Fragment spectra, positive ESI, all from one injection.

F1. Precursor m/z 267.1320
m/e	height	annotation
56.050	10	C3H6N+
70.066	12	C4H8N+
72.082	22	C4H10N+
73.066	2
74.060	100	C3H8NO+
75.064	2
84.045	4	C4H6NO+
84.082	3	C5H10N+
86.097	12	C5H12N+
95.086	4
110.072	4
111.985	3
113.964	19
118.067	2
120.081	48	C8H10N+
122.072	3
124.089	3
126.023	3
129.103	3	C6H13N2O+
131.976	12
136.065	3
136.077	2	C8H10NO+
137.051	3
137.062	11
141.001	3
146.915	2
166.086	47	C9H12NO2+
203.121	3
221.131	6
250.143	26
267.133	20	C13H19N2O4+ precursor
Call: [M+H]+ of C13H18N2O4. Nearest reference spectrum H-Thr-Phe-OH, CC(O)C(N)C(=O)NC(Cc1ccccc1)C(=O)O; the fit is partial, so an isomer is as likely. (Carboxylic acids and derivatives). It comes off at 70 s.

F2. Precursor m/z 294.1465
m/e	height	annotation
69.071	6	C5H9+
70.065	9	C4H8N+
72.082	7	C4H10N+
74.061	2
84.045	6	C4H6NO+
84.081	5	C5H10N+
86.096	100	C5H12N+
87.100	3
120.081	46	C8H10N+
129.103	3
132.082	5	C9H10N+
136.078	6
147.078	2
147.114	2
155.119	3
164.093	35
166.089	6
177.102	20	C10H13N2O+
178.107	2
182.083	5
201.125	3
205.099	4
231.115	3
250.111	7
Call: Ion C14H20N3O4+, likely [M+H]+ of C14H19N3O4; structure open. It comes off at 67 s.

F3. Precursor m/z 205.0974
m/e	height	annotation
118.065	7	C8H8N+
132.081	4	C9H10N+
144.081	12	C10H10N+
146.060	74	C9H8NO+
147.064	9
159.092	8	C10H11N2+
170.060	4	C11H8NO+
188.071	100	C11H10NO2+
189.074	16
Call: Neutral formula C11H12N2O2 ([M+H]+); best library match Tryptophan, SMILES c1ccc2[nH]cc(CC(N)C(=O)O)c2c1. Alternative with the same formula: O=C(O)CNCc1c[nH]c2ccccc12. (Organoheterocyclic compounds / Indoles and derivatives). It comes off at 68 s.

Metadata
Organism: Mus musculus
Acquired on: Q-Exactive
Preparation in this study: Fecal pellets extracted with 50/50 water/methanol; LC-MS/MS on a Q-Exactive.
Dose: 8 weeks
Treatment: intermittent hypoxia (IHH)
Cage: 1
Setting: In chamber
Material: feces
Medium: high-fat diet
Time: collection 8
Latitude and longitude as deposited: 32.84 N, 117.26 W
Genotype: LDLR knockout
Extract: 50/50 water/methanol
Data set: Mouse Fecal Metabolites
